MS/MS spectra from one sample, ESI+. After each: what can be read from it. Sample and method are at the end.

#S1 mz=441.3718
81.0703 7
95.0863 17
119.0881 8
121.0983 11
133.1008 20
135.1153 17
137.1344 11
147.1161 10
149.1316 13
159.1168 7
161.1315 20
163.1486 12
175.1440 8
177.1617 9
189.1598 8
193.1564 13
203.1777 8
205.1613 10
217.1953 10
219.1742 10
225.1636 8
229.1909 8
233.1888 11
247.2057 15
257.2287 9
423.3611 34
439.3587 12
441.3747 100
Ion formula C30H49O2+; adduct and structure open. RT 7.9 min.
Fragment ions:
- 441.3747 C30H49O2+ (precursor)
- 423.3611 C30H47O+ (loss of H2O)
- 257.2287 C19H29+
- 247.2057 C17H27O+
- 233.1888 C16H25O+
- 225.1636 C17H21+
- 219.1742 C15H23O+
- 217.1953 C16H25+
- 163.1486 C12H19+
- 161.1315 C12H17+
- 159.1168 C12H15+
- 149.1316 C11H17+
- 147.1161 C11H15+
- 133.1008 C10H13+
- 95.0863 C7H11+
- 81.0703 C6H9+
Candidates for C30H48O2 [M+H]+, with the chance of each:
- Soyaspongenol C, CC1(C)C=CC2(C)CCC3(C)C(=CCC4C5(C)CCC(O)C(C)(CO)C5CCC43C)C2C1 (43%)
- allobetulone, CC1(C)CCC23CCC4(C)C(CCC5C6(C)CCC(=O)C(C)(C)C6CCC54C)C2C1OC3 (14%)
- Canophyllal, CC1C(=O)CCC2C1(C)CCC1C2(C)CCC2(C)C3CC(C)(C)CCC3(C=O)CCC12C (13%)
- CC(=C=O)CCCC1(C)CCC2(C)C3CCC4(C)C(C)C(=O)CCC4C3(C)CCC2(C)C1 (5%)
- not listed (25%)

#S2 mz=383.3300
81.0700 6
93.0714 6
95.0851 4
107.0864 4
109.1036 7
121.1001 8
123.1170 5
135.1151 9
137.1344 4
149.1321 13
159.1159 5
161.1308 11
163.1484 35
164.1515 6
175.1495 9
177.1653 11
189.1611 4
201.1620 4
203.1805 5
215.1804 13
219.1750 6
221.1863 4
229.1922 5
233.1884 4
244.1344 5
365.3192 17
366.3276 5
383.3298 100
Ion formula C27H43O+; adduct and structure open. RT 8.2 min.
Fragment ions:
- 383.3298 C27H43O+ (precursor)
- 365.3192 C27H41+ (loss of H2O)
- 233.1884 C16H25O+
- 219.1750 C15H23O+
- 215.1804 C16H23+
- 203.1805 C15H23+
- 177.1653 C13H21+
- 175.1495 C13H19+
- 163.1484 C12H19+
- 159.1159 C12H15+
- 149.1321 C11H17+
- 123.1170 C9H15+
- 121.1001 C9H13+
- 107.0864 C8H11+
- 95.0851 C7H11+
- 81.0700 C6H9+

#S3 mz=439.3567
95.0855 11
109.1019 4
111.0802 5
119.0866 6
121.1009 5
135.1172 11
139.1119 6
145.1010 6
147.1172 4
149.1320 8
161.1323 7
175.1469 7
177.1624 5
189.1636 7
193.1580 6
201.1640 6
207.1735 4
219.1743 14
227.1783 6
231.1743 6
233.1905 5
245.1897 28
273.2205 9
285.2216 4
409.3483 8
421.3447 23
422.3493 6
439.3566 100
Ion formula C30H47O2+; adduct and structure open. RT 8.5 min.
Fragment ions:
- 439.3566 C30H47O2+ (precursor)
- 421.3447 C30H45O+ (loss of H2O)
- 409.3483 C29H45O+ (loss of CH2O)
- 285.2216 C20H29O+
- 273.2205 C19H29O+
- 245.1897 C17H25O+
- 233.1905 C16H25O+
- 231.1743 C16H23O+
- 227.1783 C17H23+
- 219.1743 C15H23O+
- 207.1735 C14H23O+
- 201.1640 C15H21+
- 193.1580 C13H21O+
- 189.1636 C14H21+
- 177.1624 C13H21+
- 175.1469 C13H19+
- 161.1323 C12H17+
- 149.1320 C11H17+
- 147.1172 C11H15+
- 145.1010 C11H13+
- 139.1119 C9H15O+
- 135.1172 C10H15+
- 121.1009 C9H13+
- 119.0866 C9H11+
- 111.0802 C7H11O+
- 109.1019 C8H13+
- 95.0855 C7H11+

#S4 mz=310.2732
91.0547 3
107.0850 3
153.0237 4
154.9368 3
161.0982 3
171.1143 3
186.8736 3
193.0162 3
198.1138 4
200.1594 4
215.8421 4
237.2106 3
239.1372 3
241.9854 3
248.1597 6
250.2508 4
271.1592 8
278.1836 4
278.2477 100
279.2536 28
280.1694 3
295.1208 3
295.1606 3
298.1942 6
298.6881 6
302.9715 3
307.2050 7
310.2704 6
Ion formula C19H36NO2+; adduct and structure open. RT 8.7 min.
Fragment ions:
- 278.2477 C18H32NO+ (loss of CH4O)

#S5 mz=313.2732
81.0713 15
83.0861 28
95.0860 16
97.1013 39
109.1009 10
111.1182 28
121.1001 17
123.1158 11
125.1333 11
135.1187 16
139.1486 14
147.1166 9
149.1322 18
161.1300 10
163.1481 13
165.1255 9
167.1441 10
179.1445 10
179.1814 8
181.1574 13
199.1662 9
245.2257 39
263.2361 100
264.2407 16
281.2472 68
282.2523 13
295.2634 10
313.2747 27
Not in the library, but it fragments like MG 18:2 offset by -42.0106 = -C2H2O. Formula C19H36O3, [M+H]+. The scaffold is a hypothesis. RT 8.8 min.
Fragment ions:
- 313.2747 C19H37O3+ (precursor)
- 295.2634 C19H35O2+ (loss of H2O)
- 281.2472 C18H33O2+ (loss of CH4O)
- 263.2361 C18H31O+ (loss of CH6O2)
- 245.2257 C18H29+ (loss of CH8O3)
- 181.1574 C12H21O+
- 163.1481 C12H19+
- 149.1322 C11H17+
- 147.1166 C11H15+
- 139.1486 C10H19+
- 125.1333 C9H17+
- 123.1158 C9H15+
- 121.1001 C9H13+
- 111.1182 C8H15+
- 109.1009 C8H13+
- 97.1013 C7H13+
- 95.0860 C7H11+
- 83.0861 C6H11+

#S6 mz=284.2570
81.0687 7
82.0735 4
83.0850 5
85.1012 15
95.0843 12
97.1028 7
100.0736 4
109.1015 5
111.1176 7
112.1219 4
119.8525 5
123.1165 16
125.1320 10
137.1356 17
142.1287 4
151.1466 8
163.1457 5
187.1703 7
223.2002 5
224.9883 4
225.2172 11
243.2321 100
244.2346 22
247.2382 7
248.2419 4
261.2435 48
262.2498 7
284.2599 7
Ion formula C17H34NO2+; adduct and structure open. RT 9.4 min.
Fragment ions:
- 284.2599 C17H34NO2+ (precursor)
- 243.2321 C15H31O2+ (loss of C2H3N)
- 187.1703 C11H23O2+ (loss of C6H11N)
- 125.1320 C9H17+
- 123.1165 C9H15+
- 111.1176 C8H15+
- 109.1015 C8H13+
- 95.0843 C7H11+
- 85.1012 C6H13+
- 83.0850 C6H11+
- 81.0687 C6H9+

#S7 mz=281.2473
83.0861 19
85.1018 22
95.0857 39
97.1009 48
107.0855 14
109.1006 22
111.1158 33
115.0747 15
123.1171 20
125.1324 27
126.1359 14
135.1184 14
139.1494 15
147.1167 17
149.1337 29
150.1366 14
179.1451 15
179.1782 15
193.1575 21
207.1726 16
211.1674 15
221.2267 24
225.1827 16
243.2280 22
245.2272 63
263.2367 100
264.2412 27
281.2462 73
Ion formula C18H33O2+; adduct and structure open. Likely class: Fatty Acyls. RT 9.5 min.
Fragment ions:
- 281.2462 C18H33O2+ (precursor)
- 263.2367 C18H31O+ (loss of H2O)
- 245.2272 C18H29+ (loss of 2 H2O)
- 221.2267 C16H29+ (loss of C2H4O2)
- 193.1575 C13H21O+ (loss of C5H12O)
- 179.1782 C13H23+
- 149.1337 C11H17+
- 147.1167 C11H15+
- 139.1494 C10H19+
- 125.1324 C9H17+
- 123.1171 C9H15+
- 115.0747 C6H11O2+
- 111.1158 C8H15+
- 109.1006 C8H13+
- 107.0855 C8H11+
- 97.1009 C7H13+
- 95.0857 C7H11+
- 85.1018 C6H13+
- 83.0861 C6H11+

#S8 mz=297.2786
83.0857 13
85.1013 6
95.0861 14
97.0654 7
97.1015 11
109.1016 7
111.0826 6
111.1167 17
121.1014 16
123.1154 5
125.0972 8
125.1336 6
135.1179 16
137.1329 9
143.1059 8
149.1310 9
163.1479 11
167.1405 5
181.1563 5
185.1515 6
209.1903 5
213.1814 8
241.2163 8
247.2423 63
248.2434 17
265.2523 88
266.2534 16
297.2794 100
Ion formula C19H37O2+; adduct and structure open. Likely class: Fatty Acyls. RT 9.6 min.
Fragment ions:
- 297.2794 C19H37O2+ (precursor)
- 265.2523 C18H33O+ (loss of CH4O)
- 247.2423 C18H31+ (loss of CH6O2)
- 241.2163 C15H29O2+ (loss of C4H8)
- 209.1903 C14H25O+ (loss of C5H12O)
- 163.1479 C12H19+
- 143.1059 C8H15O2+
- 137.1329 C10H17+
- 135.1179 C10H15+
- 125.1336 C9H17+
- 125.0972 C8H13O+
- 121.1014 C9H13+
- 111.1167 C8H15+
- 109.1016 C8H13+
- 97.1015 C7H13+
- 97.0654 C6H9O+
- 95.0861 C7H11+
- 85.1013 C6H13+
- 83.0857 C6H11+

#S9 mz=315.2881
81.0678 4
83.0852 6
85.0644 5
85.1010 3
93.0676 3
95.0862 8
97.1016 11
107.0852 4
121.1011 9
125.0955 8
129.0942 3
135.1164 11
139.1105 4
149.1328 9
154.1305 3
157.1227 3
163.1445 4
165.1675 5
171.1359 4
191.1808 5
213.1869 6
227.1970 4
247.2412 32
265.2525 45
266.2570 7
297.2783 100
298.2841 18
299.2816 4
C19H39O3+; most likely C19H38O3 as [M+H]+. No structure assigned. Likely class: Fatty Acyls. RT 9.7 min.
Fragment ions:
- 297.2783 C19H37O2+ (loss of H2O)
- 265.2525 C18H33O+ (loss of CH6O2)
- 247.2412 C18H31+ (loss of CH8O3)
- 149.1328 C11H17+
- 139.1105 C9H15O+
- 135.1164 C10H15+
- 125.0955 C8H13O+
- 121.1011 C9H13+
- 97.1016 C7H13+
- 95.0862 C7H11+
- 85.0644 C5H9O+
- 83.0852 C6H11+

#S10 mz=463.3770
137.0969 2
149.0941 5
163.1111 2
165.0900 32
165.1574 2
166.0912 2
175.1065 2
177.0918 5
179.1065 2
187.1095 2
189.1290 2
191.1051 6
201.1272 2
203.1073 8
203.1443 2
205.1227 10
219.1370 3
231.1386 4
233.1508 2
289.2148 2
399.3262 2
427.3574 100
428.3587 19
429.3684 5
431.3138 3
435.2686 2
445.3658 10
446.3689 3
Ion formula C29H51O4+; adduct and structure open. Likely class: Prenol lipids. RT 9.8 min.
Fragment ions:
- 445.3658 C29H49O3+ (loss of H2O)
- 427.3574 C29H47O2+ (loss of 2 H2O)
- 205.1227 C13H17O2+
- 203.1073 C13H15O2+
- 177.0918 C11H13O2+
- 165.0900 C10H13O2+

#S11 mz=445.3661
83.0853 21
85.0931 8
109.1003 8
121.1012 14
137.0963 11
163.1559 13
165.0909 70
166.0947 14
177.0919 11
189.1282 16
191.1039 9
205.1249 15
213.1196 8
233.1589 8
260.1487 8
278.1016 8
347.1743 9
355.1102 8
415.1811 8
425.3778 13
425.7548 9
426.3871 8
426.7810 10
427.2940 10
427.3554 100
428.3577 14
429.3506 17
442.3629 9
Ion formula C29H49O3+; adduct and structure open. RT 9.8 min.
Fragment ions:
- 427.3554 C29H47O2+ (loss of H2O)
- 189.1282 C13H17O+
- 177.0919 C11H13O2+
- 165.0909 C10H13O2+
- 137.0963 C9H13O+
- 121.1012 C9H13+
- 109.1003 C8H13+
- 83.0853 C6H11+

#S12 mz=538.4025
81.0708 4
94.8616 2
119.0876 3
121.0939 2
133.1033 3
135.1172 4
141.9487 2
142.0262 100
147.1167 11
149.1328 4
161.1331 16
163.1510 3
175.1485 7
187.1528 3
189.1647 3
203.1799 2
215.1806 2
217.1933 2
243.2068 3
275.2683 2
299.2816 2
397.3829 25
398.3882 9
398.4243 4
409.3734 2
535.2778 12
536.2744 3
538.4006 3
C31H57NO4P+; most likely C31H56NO4P as [M+H]+. No structure assigned. Likely class: Steroids and steroid derivatives. RT 9.9 min.
Fragment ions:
- 538.4006 C31H57NO4P+ (precursor)
- 397.3829 C29H49+
- 175.1485 C13H19+
- 161.1331 C12H17+
- 147.1167 C11H15+
- 142.0262 C2H9NO4P+
Candidates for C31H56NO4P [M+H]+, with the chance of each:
- CCC(CCC(C)C1CCC2C3CC=C4CC(OP(=O)(O)OCCN)CCC4(C)C3CCC12C)C(C)C (30%)
- not listed (70%)

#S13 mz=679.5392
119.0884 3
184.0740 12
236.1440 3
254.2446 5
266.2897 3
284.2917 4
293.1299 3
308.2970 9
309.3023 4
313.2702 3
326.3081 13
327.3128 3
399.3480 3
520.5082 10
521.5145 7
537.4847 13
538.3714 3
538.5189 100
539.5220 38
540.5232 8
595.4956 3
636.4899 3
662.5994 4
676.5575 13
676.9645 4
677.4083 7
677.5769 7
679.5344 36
Ion formula C36H76N2O7P+; adduct and structure open. Likely class: Organic phosphoric acids and derivatives. RT 11.3 min.
Fragment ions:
- 679.5344 C36H76N2O7P+ (precursor)
- 538.5189 C34H68NO3+
- 537.4847 C34H65O4+
- 520.5082 C34H66NO2+
- 326.3081 C20H40NO2+
- 308.2970 C20H38NO+
- 184.0740 C5H15NO4P+

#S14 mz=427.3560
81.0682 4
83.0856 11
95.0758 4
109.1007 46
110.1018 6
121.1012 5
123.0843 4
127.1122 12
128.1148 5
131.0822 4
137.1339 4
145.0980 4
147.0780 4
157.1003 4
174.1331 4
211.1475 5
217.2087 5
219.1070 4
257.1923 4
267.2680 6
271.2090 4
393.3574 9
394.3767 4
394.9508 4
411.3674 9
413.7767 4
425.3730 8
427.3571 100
Ion formula C29H47O2+; adduct and structure open. Likely class: Steroids and steroid derivatives. RT 11.4 min.
Fragment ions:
- 427.3571 C29H47O2+ (precursor)
- 267.2680 C18H35O+
- 211.1475 C16H19+
- 157.1003 C12H13+
- 127.1122 C8H15O+
- 121.1012 C9H13+
- 109.1007 C8H13+
- 83.0856 C6H11+

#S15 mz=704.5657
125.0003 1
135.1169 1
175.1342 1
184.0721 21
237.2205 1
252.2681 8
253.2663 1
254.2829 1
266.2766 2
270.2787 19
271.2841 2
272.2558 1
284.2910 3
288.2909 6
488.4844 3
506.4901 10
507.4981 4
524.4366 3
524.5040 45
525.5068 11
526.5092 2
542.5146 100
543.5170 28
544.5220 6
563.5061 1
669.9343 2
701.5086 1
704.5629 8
C39H78NO9+; most likely C39H77NO9 as [M+H]+. No structure assigned. Likely class: Sphingolipids. RT 11.4 min.
Fragment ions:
- 704.5629 C39H78NO9+ (precursor)
- 542.5146 C33H68NO4+
- 524.5040 C33H66NO3+
- 506.4901 C33H64NO2+
- 288.2909 C17H38NO2+
- 270.2787 C17H36NO+
- 252.2681 C17H34N+

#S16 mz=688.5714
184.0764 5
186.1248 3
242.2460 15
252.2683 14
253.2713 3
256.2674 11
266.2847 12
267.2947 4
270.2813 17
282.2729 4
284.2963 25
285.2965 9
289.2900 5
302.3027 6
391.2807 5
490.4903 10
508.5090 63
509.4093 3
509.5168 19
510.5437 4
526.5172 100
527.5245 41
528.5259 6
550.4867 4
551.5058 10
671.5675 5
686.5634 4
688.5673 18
C39H78NO8+; most likely C39H77NO8 as [M+H]+. No structure assigned. Likely class: Sphingolipids. RT 12.2 min.
Fragment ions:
- 688.5673 C39H78NO8+ (precursor)
- 551.5058 C35H67O4+
- 526.5172 C33H68NO3+
- 508.5090 C33H66NO2+
- 289.2900 C21H37+
- 284.2963 C18H38NO+
- 270.2813 C17H36NO+
- 266.2847 C18H36N+
- 252.2683 C17H34N+
- 242.2460 C15H32NO+
- 184.0764 C12H10NO+

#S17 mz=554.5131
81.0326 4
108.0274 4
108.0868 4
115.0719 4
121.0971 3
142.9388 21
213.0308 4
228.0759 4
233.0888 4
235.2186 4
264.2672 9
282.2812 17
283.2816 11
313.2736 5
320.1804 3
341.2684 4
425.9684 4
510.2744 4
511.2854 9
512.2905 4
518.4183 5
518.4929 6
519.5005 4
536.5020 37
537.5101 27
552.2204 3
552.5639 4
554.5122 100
C34H68NO4+; most likely C34H67NO4 as [M+H]+. No structure assigned. Likely class: Sphingolipids. RT 12.4 min.
Fragment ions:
- 554.5122 C34H68NO4+ (precursor)
- 536.5020 C34H66NO3+ (loss of H2O)
- 518.4929 C34H64NO2+ (loss of 2 H2O)
- 341.2684 C20H37O4+
- 313.2736 C19H37O3+
- 282.2812 C18H36NO+
- 264.2672 C18H34N+
- 81.0326 C5H5O+

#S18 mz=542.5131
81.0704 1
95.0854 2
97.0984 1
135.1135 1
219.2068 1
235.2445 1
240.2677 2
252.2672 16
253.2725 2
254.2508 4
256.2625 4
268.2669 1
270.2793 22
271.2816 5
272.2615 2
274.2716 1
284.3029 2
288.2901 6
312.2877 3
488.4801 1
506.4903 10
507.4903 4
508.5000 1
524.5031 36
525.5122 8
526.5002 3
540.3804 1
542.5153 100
C33H68NO4+; most likely C33H67NO4 as [M+H]+. No structure assigned. Likely class: Sphingolipids. RT 12.5 min.
Fragment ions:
- 542.5153 C33H68NO4+ (precursor)
- 524.5031 C33H66NO3+ (loss of H2O)
- 506.4903 C33H64NO2+ (loss of 2 H2O)
- 312.2877 C19H38NO2+
- 288.2901 C17H38NO2+
- 270.2793 C17H36NO+
- 256.2625 C16H34NO+
- 252.2672 C17H34N+
- 240.2677 C16H34N+
- 95.0854 C7H11+

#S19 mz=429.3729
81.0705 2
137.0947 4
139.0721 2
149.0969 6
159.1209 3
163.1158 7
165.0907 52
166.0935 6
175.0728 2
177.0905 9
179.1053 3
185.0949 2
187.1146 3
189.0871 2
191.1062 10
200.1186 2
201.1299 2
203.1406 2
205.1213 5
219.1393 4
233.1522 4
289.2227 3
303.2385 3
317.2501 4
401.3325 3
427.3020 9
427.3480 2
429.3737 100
Ion formula C29H49O2+; adduct and structure open. RT 12.5 min.
Fragment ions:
- 429.3737 C29H49O2+ (precursor)
- 317.2501 C21H33O2+
- 233.1522 C15H21O2+
- 219.1393 C14H19O2+
- 205.1213 C13H17O2+
- 191.1062 C12H15O2+
- 179.1053 C11H15O2+
- 177.0905 C11H13O2+
- 165.0907 C10H13O2+
- 149.0969 C10H13O+
- 81.0705 C6H9+

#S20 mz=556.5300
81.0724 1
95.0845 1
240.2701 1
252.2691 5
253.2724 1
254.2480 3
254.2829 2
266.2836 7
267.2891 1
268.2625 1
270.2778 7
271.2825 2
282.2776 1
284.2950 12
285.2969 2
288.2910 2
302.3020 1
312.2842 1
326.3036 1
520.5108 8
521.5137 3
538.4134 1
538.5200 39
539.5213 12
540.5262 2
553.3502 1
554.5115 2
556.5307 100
C34H70NO4+; most likely C34H69NO4 as [M+H]+. No structure assigned. Likely class: Sphingolipids. RT 12.9 min.
Fragment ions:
- 556.5307 C34H70NO4+ (precursor)
- 538.5200 C34H68NO3+ (loss of H2O)
- 520.5108 C34H66NO2+ (loss of 2 H2O)
- 288.2910 C17H38NO2+
- 284.2950 C18H38NO+
- 270.2778 C17H36NO+
- 266.2836 C18H36N+
- 254.2829 C17H36N+
- 254.2480 C16H32NO+
- 252.2691 C17H34N+

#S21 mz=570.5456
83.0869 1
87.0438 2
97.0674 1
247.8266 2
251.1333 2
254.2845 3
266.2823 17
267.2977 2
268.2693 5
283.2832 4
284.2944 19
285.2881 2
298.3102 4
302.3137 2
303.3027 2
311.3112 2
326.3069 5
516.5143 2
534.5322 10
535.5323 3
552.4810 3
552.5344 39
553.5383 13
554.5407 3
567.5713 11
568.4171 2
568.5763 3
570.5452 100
Lipid Cer 35:0;O3 (C35H71NO4, [M+H]+); chains and positions are not fixed. RT 13.2 min.
Fragment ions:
- 570.5452 C35H72NO4+ (precursor)
- 552.5344 C35H70NO3+ (loss of H2O)
- 516.5143 C35H66NO+ (loss of 3 H2O)
- 326.3069 C20H40NO2+
- 303.3027 C22H39+
- 298.3102 C19H40NO+
- 284.2944 C18H38NO+
- 266.2823 C18H36N+
- 254.2845 C17H36N+
- 87.0438 C4H7O2+

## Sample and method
Organism or sample type: Mus musculus
Mass spectrometer: maXis
Material: cecum
Treatment: Streptococcus with PIC
Data set: CalTech murine model autism study
Keywords: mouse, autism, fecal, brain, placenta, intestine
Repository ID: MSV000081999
